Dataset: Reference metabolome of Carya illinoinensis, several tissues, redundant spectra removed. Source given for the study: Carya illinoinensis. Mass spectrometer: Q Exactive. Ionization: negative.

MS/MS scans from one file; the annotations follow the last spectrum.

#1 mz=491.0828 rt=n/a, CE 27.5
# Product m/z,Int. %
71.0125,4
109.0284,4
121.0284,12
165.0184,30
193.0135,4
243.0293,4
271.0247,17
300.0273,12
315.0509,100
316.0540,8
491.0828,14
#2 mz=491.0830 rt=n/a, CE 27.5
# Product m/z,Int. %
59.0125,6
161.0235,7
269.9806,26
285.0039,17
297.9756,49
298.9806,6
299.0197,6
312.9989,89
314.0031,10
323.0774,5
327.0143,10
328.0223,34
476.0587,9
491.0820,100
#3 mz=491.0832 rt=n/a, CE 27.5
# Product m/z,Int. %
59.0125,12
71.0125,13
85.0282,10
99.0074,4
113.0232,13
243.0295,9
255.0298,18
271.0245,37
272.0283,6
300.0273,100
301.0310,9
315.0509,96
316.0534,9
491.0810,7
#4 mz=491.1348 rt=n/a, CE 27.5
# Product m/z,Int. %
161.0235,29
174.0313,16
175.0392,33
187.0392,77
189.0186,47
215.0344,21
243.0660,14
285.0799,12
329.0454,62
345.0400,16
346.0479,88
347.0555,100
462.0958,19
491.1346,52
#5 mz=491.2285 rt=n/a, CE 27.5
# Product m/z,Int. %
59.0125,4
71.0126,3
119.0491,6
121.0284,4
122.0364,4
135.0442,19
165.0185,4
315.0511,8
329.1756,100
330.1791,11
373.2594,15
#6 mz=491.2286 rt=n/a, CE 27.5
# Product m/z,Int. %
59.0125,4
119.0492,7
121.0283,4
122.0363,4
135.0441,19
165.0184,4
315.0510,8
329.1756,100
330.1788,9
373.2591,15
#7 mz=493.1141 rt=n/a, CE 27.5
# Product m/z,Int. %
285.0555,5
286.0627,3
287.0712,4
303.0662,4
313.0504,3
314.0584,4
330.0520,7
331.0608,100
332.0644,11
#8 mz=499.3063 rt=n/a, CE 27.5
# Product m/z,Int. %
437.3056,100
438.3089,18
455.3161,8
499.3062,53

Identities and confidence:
1 (491.0828): Likely formula C22H20O13 ([M-H]-, ion C22H19O13-). Class: Flavonoids.
Assigned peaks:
243.0293 C13H7O5-
300.0273 C15H8O7-•
315.0509 C16H11O7-
491.0828 C22H19O13- precursor
2 (491.0830): Likely formula C22H20O13 ([M-H]-, ion C22H19O13-).
Candidates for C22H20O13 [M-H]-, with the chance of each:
3,3'-Di-O-Methylellagic Acid 4'-Glucoside, COc1c(O)cc2c(=O)oc3c(OC)c(OC4OC(CO)C(O)C(O)C4O)cc4c(=O)oc1c2c34, p=0.20
COc1cc2c(=O)oc3c(OC)c(OC4OC(CO)C(O)C(O)C4O)cc4c(=O)oc(c1O)c2c34 (in silico), p=0.03
COc1c(O)cc2c(=O)oc3c(OC)c(OC4OC(OC)C(O)C(O)C4O)cc4c(=O)oc1c2c34, p=0.03
something else, p=0.74
Assigned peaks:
323.0774 C15H15O8-
491.0820 C22H19O13- precursor
3 (491.0832): [M-H]- of C22H20O13: COc1cc(-c2oc3cc(O)cc(O)c3c(=O)c2OC2OC(C(=O)O)C(O)C(O)C2O)ccc1O, or an isomer much like it. Class: Flavonoids.
Candidates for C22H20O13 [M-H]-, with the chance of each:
COc1cc(-c2oc3cc(O)cc(O)c3c(=O)c2OC2OC(C(=O)O)C(O)C(O)C2O)ccc1O, p=0.38
something else, p=0.62
Assigned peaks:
243.0295 C13H7O5-
300.0273 C15H8O7-•
315.0509 C16H11O7-
491.0810 C22H19O13- precursor
4 (491.1348): Likely formula C27H24O9 ([M-H]-, ion C27H23O9-).
Assigned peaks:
215.0344 C12H7O4-
243.0660 C14H11O4-
347.0555 C20H11O6-
462.0958 C25H18O9-•
491.1346 C27H23O9- precursor
5 (491.2285): Likely formula C26H36O9 ([M-H]-, ion C26H35O9-).
Assigned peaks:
329.1756 C20H25O4-
6 (491.2286): Likely formula C26H36O9 ([M-H]-, ion C26H35O9-).
Assigned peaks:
329.1756 C20H25O4-
7 (493.1141): Likely formula C26H22O10 ([M-H]-, ion C26H21O10-).
Candidates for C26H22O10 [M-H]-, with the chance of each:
O=C1OC2(c3ccc(O)cc3Oc3cc(OC4OC(CO)C(O)C(O)C4O)ccc32)c2ccccc21, p=0.27
O=C1C=CC2(Oc3cccc4c(OC5OC(CO)C(O)C(O)C5O)ccc(c34)O2)c2cccc(O)c21, p=0.12
something else, p=0.61
Assigned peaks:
331.0608 C20H11O5-
8 (499.3063): Likely formula C30H44O6 ([M-H]-, ion C30H43O6-). Class: Prenol lipids.
Assigned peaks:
437.3056 C29H41O3-
455.3161 C29H43O4-
499.3062 C30H43O6- precursor
